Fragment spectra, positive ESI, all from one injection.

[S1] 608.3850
>25%: 89.060 [C4H9O2+ (piece *CCOCCO)] 133.086 [C6H13O3+ (piece *CCOCCOCCO)]
5-25%: 87.044 [C4H7O2+] 177.112 [C8H17O4+ (piece *CCOCCOCCOCCO)]
<5%: 131.070 [C6H11O3+] 175.097
Call: C26H54O14, seen as [M+NH4]+; assigned to HO-PEG13-OH, OCCOCCOCCOCCOCCOCCOCCOCCOCCOCCOCCOCCOCCO. Likely class: Organooxygen compounds. (p = 0.97). Observed at 3.8 min.
Candidates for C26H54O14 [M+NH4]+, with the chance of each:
- 0.97 HO-PEG13-OH, OCCOCCOCCOCCOCCOCCOCCOCCOCCOCCOCCOCCOCCO
- 0.03 something else

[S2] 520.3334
>25%: 89.060 [C4H9O2+ (piece *CCOCCO)] 133.086 [C6H13O3+ (piece *CCOCCOCCO)]
5-25%: 62.923 73.029 [C3H5O2+] 87.044 [C4H7O2+] 177.112 [C8H17O4+ (piece *CCOCCOCCOCCO)] 269.015 479.306
<5%: 58.900 97.072
Call: C22H46O12, seen as [M+NH4]+; assigned to undecaethylene glycol, OCCOCCOCCOCCOCCOCCOCCOCCOCCOCCOCCO. Likely class: Organooxygen compounds. (p = 0.94). Observed at 3.9 min.
Candidates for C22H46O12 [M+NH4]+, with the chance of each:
- 0.94 undecaethylene glycol, OCCOCCOCCOCCOCCOCCOCCOCCOCCOCCOCCO
- 0.06 something else

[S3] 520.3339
>25%: 89.060 [C4H9O2+ (piece *CCOCCO)] 133.086 [C6H13O3+ (piece *CCOCCOCCO)] 300.150
5-25%: 54.048 87.044 [C4H7O2+] 132.851 177.114 187.040 282.137
Call: C22H46O12, seen as [M+NH4]+; assigned to undecaethylene glycol, OCCOCCOCCOCCOCCOCCOCCOCCOCCOCCOCCO. Likely class: Organooxygen compounds. (p = 0.92). Observed at 4.3 min.
Candidates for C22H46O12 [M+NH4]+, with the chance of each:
- 0.92 undecaethylene glycol, OCCOCCOCCOCCOCCOCCOCCOCCOCCOCCOCCO
- 0.08 something else

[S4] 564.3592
>25%: 89.060 [C4H9O2+ (piece *CCOCCO)] 133.086 [C6H13O3+ (piece *CCOCCOCCO)]
5-25%: 58.934 87.044 [C4H7O2+] 136.818 177.112 [C8H17O4+ (piece *CCOCCOCCOCCO)] 369.238 384.897
<5%: 61.057
Call: C24H50O13, seen as [M+NH4]+; assigned to dodecaethylene glycol, OCCOCCOCCOCCOCCOCCOCCOCCOCCOCCOCCOCCO. Likely class: Organooxygen compounds. (p = 0.95). Observed at 4.4 min.
Candidates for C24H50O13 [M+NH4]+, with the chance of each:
- 0.95 dodecaethylene glycol, OCCOCCOCCOCCOCCOCCOCCOCCOCCOCCOCCOCCO
- 0.05 something else

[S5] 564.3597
>25%: 89.060 [C4H9O2+ (piece *CCOCCO)] 133.086 [C6H13O3+ (piece *CCOCCOCCO)]
5-25%: 83.920 87.044 [C4H7O2+] 87.101 107.070 [C4H11O3+ (piece *OCCOCCO)] 177.112 [C8H17O4+ (piece *CCOCCOCCOCCO)] 276.117 323.261
Call: C24H50O13, seen as [M+NH4]+; assigned to dodecaethylene glycol, OCCOCCOCCOCCOCCOCCOCCOCCOCCOCCOCCOCCO. Likely class: Organooxygen compounds. (p = 0.95). Observed at 4.9 min.
Candidates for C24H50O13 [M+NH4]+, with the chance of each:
- 0.95 dodecaethylene glycol, OCCOCCOCCOCCOCCOCCOCCOCCOCCOCCOCCOCCO
- 0.05 something else

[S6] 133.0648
>25%: 105.070 [C8H9+ (loss of CO)] 133.065 [C9H9O+ precursor]
5-25%: 79.054 [C6H7+ (loss of C3H2O)] 91.054 [C7H7+ (loss of C2H2O)] 103.054 [C8H7+ (loss of CH2O)] 123.080
<5%: 95.049
Call: The ion is C9H9O+. Likely class: Benzene and substituted derivatives. (p = 1.00). Observed at 6.4 min.

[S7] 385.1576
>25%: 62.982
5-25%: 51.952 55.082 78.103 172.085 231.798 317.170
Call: Unassigned. Observed at 7.2 min.

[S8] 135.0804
>25%: 95.049 [C6H7O+ (loss of C3H4)] 107.049 [C7H7O+ (loss of C2H4)] 135.080 [C9H11O+ precursor]
5-25%: 53.039 [C4H5+ (loss of C5H6O)] 107.085 [C8H11+ (loss of CO)]
<5%: 77.039 79.054 91.054 93.070 105.045
Call: The ion is C9H11O+. Likely class: Phenol ethers. (p = 1.00). Observed at 7.4 min.

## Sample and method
Source given for the study: environmental samples
Acquired on: Q Exactive
Method: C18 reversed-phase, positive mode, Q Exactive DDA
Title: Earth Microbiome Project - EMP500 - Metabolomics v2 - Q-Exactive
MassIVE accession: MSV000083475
